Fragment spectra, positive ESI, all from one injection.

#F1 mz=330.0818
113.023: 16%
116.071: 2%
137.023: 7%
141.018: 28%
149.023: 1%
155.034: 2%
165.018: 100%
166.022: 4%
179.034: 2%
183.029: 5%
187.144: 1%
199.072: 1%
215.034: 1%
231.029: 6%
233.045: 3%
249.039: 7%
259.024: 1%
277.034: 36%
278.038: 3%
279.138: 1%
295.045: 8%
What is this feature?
Ion C13H16NO9+, likely [M+NH4]+ of C13H12O9; structure open. Confidence 0.99. It comes off at 96 s.
Peak assignments: 295.045 C13H11O8+ (H2O + NH3 lost) | 277.034 C13H9O7+ (2 H2O + NH3 lost) | 249.039 C12H9O6+ (CH7NO3 lost) | 231.029 C12H7O5+ (CH9NO4 lost) | 183.029 C8H7O5+ | 165.018 C8H5O4+ | 141.018 C6H5O4+ | 137.023 C7H5O3+ | 113.023 C5H5O3+

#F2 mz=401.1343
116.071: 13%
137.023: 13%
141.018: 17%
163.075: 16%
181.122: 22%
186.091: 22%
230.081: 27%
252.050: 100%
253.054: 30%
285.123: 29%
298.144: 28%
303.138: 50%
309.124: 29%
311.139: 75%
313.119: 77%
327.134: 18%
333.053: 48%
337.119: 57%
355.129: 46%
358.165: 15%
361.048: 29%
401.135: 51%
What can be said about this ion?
Best ion formula, uncertain: C20H21N2O7+. Confidence 0.84. It comes off at 90 s.
Peak assignments: 401.135 precursor | 355.129 C19H19N2O5+ (CH2O2 lost) | 337.119 C19H17N2O4+ (CH2O2 + H2O lost) | 327.134 C18H19N2O4+ (C2H2O3 lost) | 313.119 C17H17N2O4+ (C3H4O3 lost) | 311.139 C18H19N2O3+ (C2H2O4 lost) | 309.124 C18H17N2O3+ (C2H4O4 lost) | 298.144 C18H20NO3+ | 285.123 C16H17N2O3+ | 252.050 C11H10NO6+ | 230.081 C13H12NO3+ | 186.091 C12H12NO+ | 163.075 C10H11O2+ | 141.018 C6H5O4+ | 137.023 C7H5O3+ | 116.071 C5H10NO2+

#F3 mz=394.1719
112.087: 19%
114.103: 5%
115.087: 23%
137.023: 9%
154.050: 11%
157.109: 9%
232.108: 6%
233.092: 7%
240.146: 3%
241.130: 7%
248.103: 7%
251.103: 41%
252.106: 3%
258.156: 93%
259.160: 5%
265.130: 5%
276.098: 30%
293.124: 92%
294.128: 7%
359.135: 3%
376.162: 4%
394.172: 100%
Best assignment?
Ion C17H24N5O6+, likely [M+H]+ of C17H23N5O6; structure open. Class: Carboxylic acids and derivatives. Confidence 0.96. It comes off at 107 s.
Peak assignments: 394.172 precursor | 293.124 C13H17N4O4+ | 276.098 C13H14N3O4+ | 265.130 C12H17N4O3+ | 258.156 C10H20N5O3+ | 251.103 C12H15N2O4+ | 248.103 C12H14N3O3+ | 241.130 C10H17N4O3+ | 233.092 C12H13N2O3+ | 232.108 C12H14N3O2+ | 157.109 C6H13N4O+ | 154.050 C7H8NO3+ | 137.023 C7H5O3+ | 115.087 C5H11N2O+ | 114.103 C5H12N3+ | 112.087 C5H10N3+

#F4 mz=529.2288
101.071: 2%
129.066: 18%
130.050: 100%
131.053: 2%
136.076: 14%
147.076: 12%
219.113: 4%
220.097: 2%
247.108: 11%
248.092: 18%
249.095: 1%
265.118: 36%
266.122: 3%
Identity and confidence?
The ion is C26H33N4O8+. Class: Carboxylic acids and derivatives. Confidence 1.00. It comes off at 106 s.
Peak assignments: 265.118 C13H17N2O4+ | 248.092 C13H14NO4+ | 247.108 C13H15N2O3+ | 147.076 C5H11N2O3+ | 136.076 C8H10NO+ | 130.050 C5H8NO3+ | 129.066 C5H9N2O2+
Candidates for C13H16N2O4 [2M+H]+, with the chance of each: Phenylacetylglutamine, NC(=O)CCC(NC(=O)Cc1ccccc1)C(=O)O (0.30) | not listed (0.70)

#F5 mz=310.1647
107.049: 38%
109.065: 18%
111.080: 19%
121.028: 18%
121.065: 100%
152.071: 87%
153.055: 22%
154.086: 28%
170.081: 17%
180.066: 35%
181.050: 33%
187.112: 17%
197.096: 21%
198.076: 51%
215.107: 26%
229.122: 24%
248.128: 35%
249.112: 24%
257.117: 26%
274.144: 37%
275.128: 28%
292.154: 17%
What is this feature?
The ion is C16H24NO5+. Confidence 1.00. It comes off at 98 s.
Peak assignments: 292.154 C16H22NO4+ (H2O lost) | 275.128 C16H19O4+ (H2O + NH3 lost) | 274.144 C16H20NO3+ (2 H2O lost) | 257.117 C16H17O3+ (2 H2O + NH3 lost) | 249.112 C14H17O4+ (C2H7NO lost) | 248.128 C14H18NO3+ (C2H6O2 lost) | 229.122 C15H17O2+ (CH7NO3 lost) | 215.107 C14H15O2+ (C2H9NO3 lost) | 198.076 C9H12NO4+ | 197.096 C14H13O+ | 187.112 C13H15O+ | 181.050 C9H9O4+ | 180.066 C9H10NO3+ | 170.081 C8H12NO3+ | 154.086 C8H12NO2+ | 153.055 C8H9O3+ | 152.071 C8H10NO2+ | 121.065 C8H9O+ | 121.028 C7H5O2+ | 111.080 C7H11O+ | 109.065 C7H9O+ | 107.049 C7H7O+

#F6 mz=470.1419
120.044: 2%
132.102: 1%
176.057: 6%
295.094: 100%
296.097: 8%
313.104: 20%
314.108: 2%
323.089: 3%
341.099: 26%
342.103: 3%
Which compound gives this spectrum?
Ion C20H20N7O7+, likely [M+H]+ of C20H19N7O7; structure open. Class: Carboxylic acids and derivatives. Confidence 0.98. It comes off at 99 s.
Peak assignments: 341.099 C15H13N6O4+ | 176.057 C7H6N5O+
Candidates for C20H19N7O7 [M+H]+, with the chance of each: N=c1nc(O)c2nc(CN(C=O)c3ccc(C(=O)NC(CCC(=O)O)C(=O)O)cc3)cnc2[nH]1 (0.45) | not listed (0.55)

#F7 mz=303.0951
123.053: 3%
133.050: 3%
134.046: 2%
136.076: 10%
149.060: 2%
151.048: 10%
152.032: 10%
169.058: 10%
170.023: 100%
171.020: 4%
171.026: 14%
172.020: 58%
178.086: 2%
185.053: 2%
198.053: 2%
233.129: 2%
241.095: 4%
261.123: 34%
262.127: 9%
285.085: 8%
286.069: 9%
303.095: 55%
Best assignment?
Ion C13H16N2NaO5+, likely [M+Na]+ of C13H16N2O5; structure open. Class: Carboxylic acids and derivatives. This ion alone may not settle the call. Confidence 0.93. It comes off at 91 s.
Peak assignments: 303.095 precursor | 286.069 C13H13NNaO5+ (NH3 lost) | 285.085 C13H14N2NaO4+ (H2O lost) | 169.058 C5H10N2NaO3+ | 152.032 C5H7NNaO3+ | 151.048 C5H8N2NaO2+ | 136.076 C8H10NO+

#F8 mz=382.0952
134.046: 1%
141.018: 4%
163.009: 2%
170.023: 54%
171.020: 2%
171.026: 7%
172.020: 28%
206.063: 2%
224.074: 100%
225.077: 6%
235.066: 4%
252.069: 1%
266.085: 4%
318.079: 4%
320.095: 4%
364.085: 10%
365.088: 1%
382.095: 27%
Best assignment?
C17H20NO7S+ fits the precursor and fragments; [M+H]+ of C17H19NO7S. Structure not assigned. It comes off at 107 s.
Peak assignments: 382.095 precursor | 364.085 C17H18NO6S+ (H2O lost) | 320.095 C16H18NO4S+ (CH2O3 lost) | 224.074 C11H14NO2S+ | 172.020 C7H8O3S+• | 141.018 C6H5O4+

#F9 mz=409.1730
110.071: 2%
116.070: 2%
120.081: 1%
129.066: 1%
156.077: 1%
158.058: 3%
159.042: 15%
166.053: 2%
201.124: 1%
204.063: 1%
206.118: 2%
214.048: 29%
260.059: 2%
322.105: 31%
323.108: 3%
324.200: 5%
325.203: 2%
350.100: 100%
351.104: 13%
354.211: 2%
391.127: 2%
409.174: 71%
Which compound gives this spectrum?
The ion is C21H26N2NaO5+. This ion alone may not settle the call. Confidence 0.96. It comes off at 112 s.
Peak assignments: 409.174 precursor | 350.100 C18H17NNaO5+ (C3H9N lost) | 322.105 C17H17NNaO4+ (C4H9NO lost) | 214.048 C10H9NNaO3+ | 159.042 C8H8NaO2+

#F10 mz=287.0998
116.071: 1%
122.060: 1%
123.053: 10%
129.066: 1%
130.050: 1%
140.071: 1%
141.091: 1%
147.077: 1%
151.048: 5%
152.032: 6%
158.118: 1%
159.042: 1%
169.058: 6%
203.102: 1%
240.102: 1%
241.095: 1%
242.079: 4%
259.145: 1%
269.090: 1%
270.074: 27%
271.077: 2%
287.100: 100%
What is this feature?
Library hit: Phenylacetylglutamine; C13H16N2O4; [M+Na]+; NC(=O)CCC(NC(=O)Cc1ccccc1)C(=O)O. Belongs to Organic acids and derivatives / Carboxylic acids and derivatives. It comes off at 111 s.
Peak assignments: 287.100 precursor | 270.074 C13H13NNaO4+ (NH3 lost) | 169.058 C5H10N2NaO3+ | 152.032 C5H7NNaO3+ | 151.048 C5H8N2NaO2+ | 123.053 C4H8N2NaO+

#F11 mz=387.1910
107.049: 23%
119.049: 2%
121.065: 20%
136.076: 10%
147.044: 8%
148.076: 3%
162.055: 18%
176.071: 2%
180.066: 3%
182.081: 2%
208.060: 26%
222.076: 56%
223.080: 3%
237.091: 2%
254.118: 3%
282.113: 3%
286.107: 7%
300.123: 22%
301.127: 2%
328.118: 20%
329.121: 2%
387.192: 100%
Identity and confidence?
Ion C21H27N2O5+, likely [M]+ of C21H27N2O5; structure open. Class: Carboxylic acids and derivatives. Confidence 0.95. It comes off at 110 s.
Peak assignments: 387.192 precursor | 328.118 C18H18NO5+ (C3H9N lost) | 300.123 C17H18NO4+ (C4H9NO lost) | 286.107 C16H16NO4+ | 282.113 C17H16NO3+ | 254.118 C16H16NO2+ | 222.076 C11H12NO4+ | 208.060 C10H10NO4+ | 180.066 C9H10NO3+ | 176.071 C10H10NO2+ | 162.055 C9H8NO2+ | 148.076 C9H10NO+ | 147.044 C9H7O2+ | 136.076 C8H10NO+ | 121.065 C8H9O+ | 107.049 C7H7O+
Candidates for C21H27N2O5 [M]+, with the chance of each: C[N+](C)(C)C(Cc1ccc(O)cc1)C(=O)NC(Cc1ccc(O)cc1)C(=O)O (in silico) (0.22) | not listed (0.78)

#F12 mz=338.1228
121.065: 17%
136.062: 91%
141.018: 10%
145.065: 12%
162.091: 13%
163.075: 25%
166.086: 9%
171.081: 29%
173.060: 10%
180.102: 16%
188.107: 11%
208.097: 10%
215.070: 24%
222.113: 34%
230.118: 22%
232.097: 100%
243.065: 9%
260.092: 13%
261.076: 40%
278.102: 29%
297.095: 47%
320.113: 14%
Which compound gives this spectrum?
The ion is C16H20NO7+. Confidence 1.00. It comes off at 99 s.
Peak assignments: 320.113 C16H18NO6+ (H2O lost) | 278.102 C14H16NO5+ (C2H4O2 lost) | 261.076 C14H13O5+ (C2H7NO2 lost) | 260.092 C14H14NO4+ (C2H6O3 lost) | 243.065 C14H11O4+ (C2H9NO3 lost) | 232.097 C13H14NO3+ | 230.118 C14H16NO2+ | 222.113 C12H16NO3+ | 215.070 C13H11O3+ | 208.097 C11H14NO3+ | 188.107 C12H14NO+ | 180.102 C10H14NO2+ | 173.060 C11H9O2+ | 171.081 C12H11O+ | 166.086 C9H12NO2+ | 163.075 C10H11O2+ | 162.091 C10H12NO+ | 145.065 C10H9O+ | 141.018 C6H5O4+ | 121.065 C8H9O+

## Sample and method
Species: Streptomyces sp.
Acquired on: Q Exactive
Preparation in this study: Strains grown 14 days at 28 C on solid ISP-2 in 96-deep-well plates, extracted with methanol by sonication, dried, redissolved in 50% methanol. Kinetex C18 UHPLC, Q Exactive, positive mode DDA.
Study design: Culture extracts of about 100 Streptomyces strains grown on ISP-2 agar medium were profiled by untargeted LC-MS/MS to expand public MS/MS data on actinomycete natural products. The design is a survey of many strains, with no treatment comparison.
Extract: methanol
Time: 14 days
Medium: ISP-2 agar
Material: culture extract
Method: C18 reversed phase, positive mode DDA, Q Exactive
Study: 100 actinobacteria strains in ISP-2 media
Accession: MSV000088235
